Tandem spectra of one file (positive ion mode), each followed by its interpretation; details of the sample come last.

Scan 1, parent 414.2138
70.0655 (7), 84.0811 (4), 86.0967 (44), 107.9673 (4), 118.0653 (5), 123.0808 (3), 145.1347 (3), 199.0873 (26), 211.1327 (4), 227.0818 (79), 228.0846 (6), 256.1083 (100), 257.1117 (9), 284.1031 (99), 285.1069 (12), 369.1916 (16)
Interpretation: Ion formula C21H28N5O4+; adduct and structure open. Class: Carboxylic acids and derivatives. tR 3.7 min.
Peaks:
m/z 70.0655 C4H8N+
m/z 84.0811 C5H10N+
m/z 86.0967 C5H12N+
m/z 118.0653 C8H8N+
m/z 199.0873 C12H11N2O+
m/z 227.0818 C13H11N2O2+
m/z 256.1083 C14H14N3O2+
m/z 284.1031 C15H14N3O3+

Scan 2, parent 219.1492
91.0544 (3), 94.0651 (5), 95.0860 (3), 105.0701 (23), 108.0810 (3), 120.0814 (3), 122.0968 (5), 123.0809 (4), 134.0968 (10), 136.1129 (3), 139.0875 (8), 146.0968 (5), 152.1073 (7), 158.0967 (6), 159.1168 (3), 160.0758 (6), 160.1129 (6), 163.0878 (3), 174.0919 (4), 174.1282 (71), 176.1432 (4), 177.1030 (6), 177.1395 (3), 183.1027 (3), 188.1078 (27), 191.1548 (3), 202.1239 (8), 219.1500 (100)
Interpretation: Ion C13H19N2O+, likely [M+H]+ of C13H18N2O; structure open. tR 3.7 min.
Peaks:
m/z 91.0544 C7H7+
m/z 94.0651 C6H8N+
m/z 95.0860 C7H11+
m/z 105.0701 C8H9+
m/z 108.0810 C7H10N+
m/z 120.0814 C8H10N+ (loss of C5H9NO)
m/z 122.0968 C8H12N+ (loss of C5H7NO)
m/z 123.0809 C8H11O+ (loss of C5H8N2)
m/z 134.0968 C9H12N+ (loss of C4H7NO)
m/z 136.1129 C9H14N+ (loss of C4H5NO)
m/z 139.0875 C7H11N2O+ (loss of C6H8)
m/z 146.0968 C10H12N+ (loss of C3H7NO)
m/z 152.1073 C9H14NO+ (loss of C4H5N)
m/z 158.0967 C11H12N+ (loss of C2H7NO)
m/z 159.1168 C12H15+ (loss of CH4N2O)
m/z 160.0758 C10H10NO+ (loss of C3H9N)
m/z 160.1129 C11H14N+ (loss of C2H5NO)
m/z 163.0878 C9H11N2O+ (loss of C4H8)
m/z 174.0919 C11H12NO+ (loss of C2H7N)
m/z 174.1282 C12H16N+ (loss of CH3NO)
m/z 176.1432 C12H18N+ (loss of HNCO)
m/z 177.1030 C10H13N2O+ (loss of C3H6)
m/z 177.1395 C11H17N2+ (loss of C2H2O)
m/z 188.1078 C12H14NO+ (loss of CH5N)
m/z 191.1548 C12H19N2+ (loss of CO)
m/z 202.1239 C13H16NO+ (loss of NH3)
m/z 219.1500 C13H19N2O+ (precursor)

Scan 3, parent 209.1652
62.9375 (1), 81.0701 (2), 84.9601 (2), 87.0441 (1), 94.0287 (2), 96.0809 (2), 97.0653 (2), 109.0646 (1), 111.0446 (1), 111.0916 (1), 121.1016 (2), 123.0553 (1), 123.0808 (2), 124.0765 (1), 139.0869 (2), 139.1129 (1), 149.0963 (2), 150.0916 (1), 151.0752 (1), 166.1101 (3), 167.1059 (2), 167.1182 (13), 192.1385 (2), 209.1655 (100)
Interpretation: Ion C12H21N2O+, likely [M+H]+ of C12H20N2O; structure open. tR 4.0 min.
Peaks:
m/z 81.0701 C6H9+
m/z 94.0287 C5H4NO+
m/z 96.0809 C6H10N+
m/z 97.0653 C6H9O+
m/z 109.0646 C7H9O+
m/z 111.0916 C6H11N2+ (loss of C6H10O)
m/z 121.1016 C9H13+ (loss of C3H8N2O)
m/z 123.0553 C6H7N2O+ (loss of C6H14)
m/z 123.0808 C8H11O+ (loss of C4H10N2)
m/z 124.0765 C7H10NO+ (loss of C5H11N)
m/z 139.0869 C7H11N2O+ (loss of C5H10)
m/z 139.1129 C9H15O+ (loss of C3H6N2)
m/z 149.0963 C10H13O+ (loss of C2H8N2)
m/z 150.0916 C9H12NO+ (loss of C3H9N)
m/z 166.1101 C9H14N2O+•
m/z 167.1182 C9H15N2O+ (loss of C3H6)
m/z 192.1385 C12H18NO+ (loss of NH3)
m/z 209.1655 C12H21N2O+ (precursor)
Ranked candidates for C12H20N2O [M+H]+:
6,6-dimethyl-3-propyl-3a,5,7,7a-tetrahydro-1H-indazol-4-one, CCCC1=NNC2CC(C)(C)CC(=O)C12 0.30
Flavacol, CC(C)Cc1cnc(CC(C)C)c(=O)[nH]1 0.07
Deoxyaspergillic acid, CCC(C)c1cnc(CC(C)C)c(=O)[nH]1 0.06
other 0.57

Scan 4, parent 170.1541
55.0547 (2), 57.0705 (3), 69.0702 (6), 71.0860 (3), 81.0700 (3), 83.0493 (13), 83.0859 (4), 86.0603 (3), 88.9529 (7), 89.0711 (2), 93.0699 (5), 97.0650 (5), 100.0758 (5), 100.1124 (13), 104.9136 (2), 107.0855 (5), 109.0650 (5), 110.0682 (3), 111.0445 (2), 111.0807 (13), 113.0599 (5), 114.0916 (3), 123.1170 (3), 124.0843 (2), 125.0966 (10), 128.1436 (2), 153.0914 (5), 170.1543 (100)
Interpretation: Ion C10H20NO+, likely [M+H]+ of C10H19NO; structure open. tR 4.0 min.
Peaks:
m/z 55.0547 C4H7+
m/z 57.0705 C4H9+
m/z 69.0702 C5H9+
m/z 71.0860 C5H11+ (loss of C5H9NO)
m/z 81.0700 C6H9+ (loss of C4H11NO)
m/z 83.0493 C5H7O+ (loss of C5H13N)
m/z 83.0859 C6H11+ (loss of C4H9NO)
m/z 86.0603 C4H8NO+ (loss of C6H12)
m/z 93.0699 C7H9+ (loss of C3H11NO)
m/z 97.0650 C6H9O+ (loss of C4H11N)
m/z 100.0758 C5H10NO+ (loss of C5H10)
m/z 100.1124 C6H14N+ (loss of C4H6O)
m/z 107.0855 C8H11+ (loss of C2H9NO)
m/z 111.0807 C7H11O+ (loss of C3H9N)
m/z 114.0916 C6H12NO+ (loss of C4H8)
m/z 123.1170 C9H15+ (loss of CH5NO)
m/z 125.0966 C8H13O+ (loss of C2H7N)
m/z 128.1436 C8H18N+ (loss of C2H2O)
m/z 170.1543 C10H20NO+ (precursor)

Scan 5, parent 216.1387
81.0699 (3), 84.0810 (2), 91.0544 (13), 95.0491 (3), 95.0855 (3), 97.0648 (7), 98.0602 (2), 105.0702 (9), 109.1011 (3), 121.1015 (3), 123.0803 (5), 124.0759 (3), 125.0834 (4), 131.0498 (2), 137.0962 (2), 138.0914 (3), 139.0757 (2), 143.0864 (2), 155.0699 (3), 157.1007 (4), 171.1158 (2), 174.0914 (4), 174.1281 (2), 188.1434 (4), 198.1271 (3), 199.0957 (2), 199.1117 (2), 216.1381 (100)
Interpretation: Ion C14H18NO+, likely [M+H]+ of C14H17NO; structure open. tR 4.2 min.
Peaks:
m/z 81.0699 C6H9+
m/z 84.0810 C5H10N+
m/z 91.0544 C7H7+
m/z 95.0491 C6H7O+
m/z 95.0855 C7H11+
m/z 97.0648 C6H9O+
m/z 98.0602 C5H8NO+
m/z 105.0702 C8H9+
m/z 109.1011 C8H13+
m/z 121.1015 C9H13+ (loss of C5H5NO)
m/z 123.0803 C8H11O+ (loss of C6H7N)
m/z 124.0759 C7H10NO+ (loss of C7H8)
m/z 131.0498 C9H7O+ (loss of C5H11N)
m/z 137.0962 C9H13O+ (loss of C5H5N)
m/z 138.0914 C8H12NO+ (loss of C6H6)
m/z 143.0864 C11H11+ (loss of C3H7NO)
m/z 157.1007 C12H13+ (loss of C2H5NO)
m/z 174.0914 C11H12NO+ (loss of C3H6)
m/z 174.1281 C12H16N+ (loss of C2H2O)
m/z 188.1434 C13H18N+ (loss of CO)
m/z 199.1117 C14H15O+ (loss of NH3)
m/z 216.1381 C14H18NO+ (precursor)

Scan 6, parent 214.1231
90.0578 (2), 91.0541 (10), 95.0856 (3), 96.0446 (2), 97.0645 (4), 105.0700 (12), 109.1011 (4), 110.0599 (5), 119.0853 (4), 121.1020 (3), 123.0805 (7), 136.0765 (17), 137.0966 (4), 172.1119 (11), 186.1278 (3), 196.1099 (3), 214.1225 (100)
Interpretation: Ion formula C14H16NO+; adduct and structure open. tR 4.3 min.
Peaks:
m/z 91.0541 C7H7+
m/z 95.0856 C7H11+
m/z 96.0446 C5H6NO+
m/z 97.0645 C6H9O+
m/z 105.0700 C8H9+
m/z 109.1011 C8H13+
m/z 110.0599 C6H8NO+
m/z 119.0853 C9H11+ (loss of C5H5NO)
m/z 121.1020 C9H13+ (loss of C5H3NO)
m/z 123.0805 C8H11O+ (loss of C6H5N)
m/z 136.0765 C8H10NO+ (loss of C6H6)
m/z 137.0966 C9H13O+ (loss of C5H3N)
m/z 172.1119 C12H14N+ (loss of C2H2O)
m/z 186.1278 C13H16N+ (loss of CO)
m/z 214.1225 C14H16NO+ (precursor)

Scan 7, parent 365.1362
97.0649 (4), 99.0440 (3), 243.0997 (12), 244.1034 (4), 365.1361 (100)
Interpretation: Ion formula C20H22NaO5+; adduct and structure open. tR 6.0 min.
Peaks:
m/z 97.0649 C6H9O+
m/z 99.0440 C5H7O2+
m/z 243.0997 C13H16NaO3+
m/z 365.1361 C20H22NaO5+ (precursor)

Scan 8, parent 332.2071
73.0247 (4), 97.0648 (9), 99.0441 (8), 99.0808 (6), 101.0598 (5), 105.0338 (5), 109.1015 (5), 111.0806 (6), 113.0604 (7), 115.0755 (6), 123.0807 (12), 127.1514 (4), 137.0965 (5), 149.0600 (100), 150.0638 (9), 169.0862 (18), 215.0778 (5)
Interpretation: The ion is best explained as C16H30NO6+. tR 8.8 min.
Peaks:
m/z 97.0648 C6H9O+
m/z 99.0441 C5H7O2+
m/z 99.0808 C6H11O+
m/z 101.0598 C5H9O2+
m/z 105.0338 C7H5O+
m/z 109.1015 C8H13+
m/z 111.0806 C7H11O+
m/z 113.0604 C6H9O2+
m/z 115.0755 C6H11O2+
m/z 123.0807 C8H11O+
m/z 137.0965 C9H13O+
m/z 149.0600 C9H9O2+
m/z 169.0862 C9H13O3+

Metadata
Organism or sample type: Homo sapiens
MS platform: Q Exactive
Method: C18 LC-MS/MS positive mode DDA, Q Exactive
Treatment: hydrogen peroxide bleaching
Material: tooth crown (enamel and dentin)
Study: phase 3 300 human teeth samples
